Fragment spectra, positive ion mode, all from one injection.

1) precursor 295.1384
163.0602 (Intensität 3) 150.0772 (Intensität 79) 145.0494 (Intensität 15) [C6H9O4+] 127.0388 (Intensität 17) [C6H7O3+] 109.0286 (Intensität 9) [C6H5O2+] 99.0444 (Intensität 4) [C5H7O2+] 97.1014 (Intensität 4) [C7H13+] 97.0287 (Intensität 23) [C5H5O2+] 94.0403 (Intensität 3) 92.0880 (Intensität 1) 91.0392 (Intensität 4) [C3H7O3+] 87.0809 (Intensität 15) [C5H11O+] 85.0289 (Intensität 100) [C4H5O2+] 81.0340 (Intensität 10) [C5H5O+] 73.0291 (Intensität 5) [C3H5O2+] 69.0705 (Intensität 11) [C5H9+] 69.0341 (Intensität 27) [C4H5O+] 61.0291 (Intensität 15) [C2H5O2+] 57.0343 (Intensität 8) [C3H5O+] 55.0550 (Intensität 3) 55.0187 (Intensität 3) 53.0394 (Intensität 2)
Result: C12H23O8+; most likely C12H22O8 as [M+H]+. No structure assigned. Collision energy 27.5.

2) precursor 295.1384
150.0773 (Intensität 47) 145.0495 (Intensität 14) [C6H9O4+] 127.0389 (Intensität 13) [C6H7O3+] 109.0286 (Intensität 8) [C6H5O2+] 99.0444 (Intensität 4) 97.1016 (Intensität 1) 97.0287 (Intensität 22) [C5H5O2+] 92.0912 (Intensität 3) 91.0394 (Intensität 5) [C3H7O3+] 87.0809 (Intensität 16) [C5H11O+] 87.0445 (Intensität 4) 85.0289 (Intensität 100) [C4H5O2+] 84.0812 (Intensität 2) 81.0340 (Intensität 9) [C5H5O+] 73.0288 (Intensität 4) [C3H5O2+] 71.0498 (Intensität 2) 69.0705 (Intensität 13) [C5H9+] 69.0341 (Intensität 22) [C4H5O+] 61.0291 (Intensität 13) [C2H5O2+] 57.0342 (Intensität 9) [C3H5O+] 55.0186 (Intensität 3) 53.0393 (Intensität 2)
Result: C12H23O8+; most likely C12H22O8 as [M+H]+. No structure assigned. Collision energy 27.5.

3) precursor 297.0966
279.0855 (Intensität 2) 157.0498 (Intensität 1) 139.0387 (Intensität 3) 129.0547 (Intensität 3) 123.0442 (Intensität 3) 111.0443 (Intensität 7) [C6H7O2+] 105.0337 (Intensität 100) [C7H5O+] 95.0494 (Intensität 15) [C6H7O+] 93.0338 (Intensität 1) 85.0289 (Intensität 2) 83.0496 (Intensität 7) [C5H7O+] 79.0548 (Intensität 4) 77.0390 (Intensität 1) 69.0341 (Intensität 2) 67.0549 (Intensität 2) 65.0392 (Intensität 1) 55.0550 (Intensität 1) 53.0394 (Intensität 5) [C4H5+]
Result: The ion is C14H17O7+. Collision energy 27.5.

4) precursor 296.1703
163.0599 (Intensität 2) [C6H11O5+] 145.0493 (Intensität 5) [C6H9O4+] 127.0388 (Intensität 3) [C6H7O3+] 117.0911 (Intensität 14) [C6H13O2+] 99.0807 (Intensität 100) [C6H11O+] 97.0288 (Intensität 4) [C5H5O2+] 85.0289 (Intensität 19) [C4H5O2+] 81.0704 (Intensität 42) [C6H9+] 81.0340 (Intensität 2) 79.0548 (Intensität 6) [C6H7+] 69.0705 (Intensität 2) [C5H9+] 69.0341 (Intensität 4) [C4H5O+] 61.0291 (Intensität 2) [C2H5O2+] 57.0342 (Intensität 2) 55.0551 (Intensität 9) [C4H7+]
Result: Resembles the [M+NH4]+ spectrum of 2-(hydroxymethyl)-6-(6-hydroxy-6-methyl-3-propan-2-ylcyclohex-3-en-1-yl)oxyoxane-3,4,5-triol (CC(C)C1=CCC(C)(O)C(OC2OC(CO)C(O)C(O)C2O)C1, m/z 350.2173); the precursor differs by -C4H6. So [M+NH4]+ of C12H22O7. The link is tentative. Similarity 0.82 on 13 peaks. Collision energy 27.5.

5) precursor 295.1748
162.0408 (Intensität 2) 161.1071 (Intensität 7) 136.0754 (Intensität 4) 136.0616 (Intensität 3) 133.1223 (Intensität 6) [C7H17O2+] 120.0808 (Intensität 7) 115.1118 (Intensität 32) [C7H15O+] 109.0286 (Intensität 2) 97.1015 (Intensität 98) [C7H13+] 97.0288 (Intensität 3) 92.0917 (Intensität 3) 91.0546 (Intensität 2) 85.0289 (Intensität 17) [C4H5O2+] 81.0341 (Intensität 1) 73.0290 (Intensität 2) 69.0706 (Intensität 11) [C5H9+] 69.0342 (Intensität 6) [C4H5O+] 61.0291 (Intensität 2) 59.0500 (Intensität 2) 57.0343 (Intensität 3) 55.0550 (Intensität 100) [C4H7+] 53.0394 (Intensität 2)
Result: C13H27O7+; most likely C13H26O7 as [M+H]+. No structure assigned. Class: Fatty Acyls. Collision energy 27.5.

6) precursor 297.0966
297.0965 (Intensität 1) [precursor] 175.0598 (Intensität 4) [C7H11O5+] 127.0388 (Intensität 2) 120.0808 (Intensität 1) 117.0698 (Intensität 1) 111.0442 (Intensität 2) 105.0337 (Intensität 100) [C7H5O+] 97.0286 (Intensität 12) [C5H5O2+] 95.0493 (Intensität 12) [C6H7O+] 91.0545 (Intensität 3) 87.0444 (Intensität 1) 85.0288 (Intensität 3) 83.0496 (Intensität 1) 81.0338 (Intensität 1) 79.0548 (Intensität 2) 69.0342 (Intensität 4) 55.0185 (Intensität 1) 53.0394 (Intensität 4) [C4H5+]
Result: The ion is C14H17O7+. Collision energy 27.5.

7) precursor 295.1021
169.0490 (Intensität 5) [C8H9O4+] 145.0493 (Intensität 18) [C6H9O4+] 133.0495 (Intensität 24) [C5H9O4+] 127.0387 (Intensität 13) [C6H7O3+] 115.1119 (Intensität 19) [C7H15O+] 115.0390 (Intensität 27) [C5H7O3+] 109.0284 (Intensität 8) [C6H5O2+] 103.0390 (Intensität 5) [C4H7O3+] 99.0443 (Intensität 9) [C5H7O2+] 97.1014 (Intensität 62) [C7H13+] 97.0287 (Intensität 53) [C5H5O2+] 87.0445 (Intensität 36) [C4H7O2+] 85.0289 (Intensität 100) [C4H5O2+] 81.0340 (Intensität 17) [C5H5O+] 73.0289 (Intensität 9) [C3H5O2+] 71.0496 (Intensität 5) [C4H7O+] 69.0705 (Intensität 21) [C5H9+] 69.0341 (Intensität 90) [C4H5O+] 61.0291 (Intensität 11) [C2H5O2+] 57.0343 (Intensität 26) [C3H5O+] 55.0550 (Intensität 35) [C4H7+] 55.0185 (Intensität 5) [C3H3O+]
Result: The ion is C11H19O9+. Collision energy 27.5.

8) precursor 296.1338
279.1073 (Intensität 1) 145.0494 (Intensität 1) 127.0392 (Intensität 1) 117.0547 (Intensität 100) [C5H9O3+] 109.0287 (Intensität 2) 99.0443 (Intensität 94) [C5H7O2+] 97.0286 (Intensität 4) [C5H5O2+] 85.0289 (Intensität 15) [C4H5O2+] 81.0340 (Intensität 2) 71.0497 (Intensität 99) [C4H7O+] 69.0340 (Intensität 4) 61.0291 (Intensität 2) 57.0343 (Intensität 5) [C3H5O+] 55.0550 (Intensität 2) 55.0186 (Intensität 1)
Result: The ion is C11H22NO8+. Collision energy 27.5.

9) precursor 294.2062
158.1534 (Intensität 1) 141.1271 (Intensität 1) 137.0595 (Intensität 100) [C8H9O2+] 122.0362 (Intensität 9) 94.0416 (Intensität 2) 81.0703 (Intensität 1) 79.0546 (Intensität 1) 71.0861 (Intensität 1) 57.0707 (Intensität 1)
Result: The ion is C17H28NO3+. Class: Phenols. Collision energy 27.5.

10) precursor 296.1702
261.1353 (Intensität 2) 163.0598 (Intensität 4) [C6H11O5+] 145.0495 (Intensität 6) [C6H9O4+] 133.0497 (Intensität 1) 127.0391 (Intensität 5) [C6H7O3+] 117.0910 (Intensität 12) [C6H13O2+] 109.0286 (Intensität 1) 99.0808 (Intensität 87) [C6H11O+] 99.0443 (Intensität 1) 97.0287 (Intensität 8) [C5H5O2+] 92.0892 (Intensität 1) 85.0289 (Intensität 28) [C4H5O2+] 83.0860 (Intensität 3) 81.0704 (Intensität 100) [C6H9+] 81.0340 (Intensität 1) 79.0547 (Intensität 14) [C6H7+] 69.0704 (Intensität 3) [C5H9+] 69.0341 (Intensität 5) [C4H5O+] 61.0290 (Intensität 4) [C2H5O2+] 57.0343 (Intensität 5) 55.0551 (Intensität 20) [C4H7+] 53.0393 (Intensität 3) [C4H5+]
Result: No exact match. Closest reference: 2-(hydroxymethyl)-6-(6-hydroxy-6-methyl-3-propan-2-ylcyclohex-3-en-1-yl)oxyoxane-3,4,5-triol, CC(C)C1=CCC(C)(O)C(OC2OC(CO)C(O)C(O)C2O)C1 ([M+NH4]+ 350.2173), shifted by -54.0470 (-C4H6). So [M+NH4]+ of C12H22O7. Treat the relationship as a lead only. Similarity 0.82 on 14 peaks. Collision energy 27.5.

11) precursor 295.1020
259.0811 (Intensität 1) 163.0598 (Intensität 4) 145.0492 (Intensität 6) [C6H9O4+] 133.0494 (Intensität 12) [C5H9O4+] 127.0389 (Intensität 7) [C6H7O3+] 115.0390 (Intensität 40) [C5H7O3+] 109.0284 (Intensität 3) 103.0393 (Intensität 2) 99.0441 (Intensität 2) 97.0287 (Intensität 56) [C5H5O2+] 92.0900 (Intensität 5) 91.0392 (Intensität 1) 87.0447 (Intensität 5) [C4H7O2+] 85.0289 (Intensität 70) [C4H5O2+] 81.0340 (Intensität 4) [C5H5O+] 73.0290 (Intensität 100) [C3H5O2+] 71.0133 (Intensität 12) [C3H3O2+] 69.0341 (Intensität 62) [C4H5O+] 61.0291 (Intensität 15) [C2H5O2+] 59.0498 (Intensität 3) 57.0343 (Intensität 71) [C3H5O+] 55.0185 (Intensität 3)
Result: The ion is C11H19O9+. Collision energy 27.5.
Structure candidates for C11H20O10 [M+H-H2O]+, most likely first: 0.15 Vicianose, OC1COC(OCC2OC(O)C(O)C(O)C2O)C(O)C1O; 0.03 O=CC(O)C(O)C(O)COC1OC(CO)C(O)C(O)C1O; 0.82 something else

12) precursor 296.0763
174.0394 (Intensität 62) [C6H8NO5+] 156.0291 (Intensität 3) 146.0446 (Intensität 24) [C5H8NO4+] 128.0341 (Intensität 29) [C5H6NO3+] 110.0239 (Intensität 7) [C5H4NO2+] 105.0337 (Intensität 100) [C7H5O+] 100.0396 (Intensität 10) [C4H6NO2+] 95.0495 (Intensität 16) [C6H7O+] 92.0897 (Intensität 2) 88.0397 (Intensität 2) 86.0241 (Intensität 13) [C3H4NO2+] 85.0289 (Intensität 2) 84.0450 (Intensität 5) [C4H6NO+] 69.0704 (Intensität 1) 69.0340 (Intensität 2) 60.0451 (Intensität 7) [C2H6NO+] 56.0502 (Intensität 8) [C3H6N+] 53.0394 (Intensität 5) [C4H5+]
Result: C13H14NO7+; most likely C13H13NO7 as [M+H]+. No structure assigned. Class: Carboxylic acids and derivatives. Collision energy 27.5.

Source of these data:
Species named by the depositors: Prunus persica
MS platform: Q Exactive
Title: Reference metabolome of Prunus persica, several tissues, redundant spectra removed
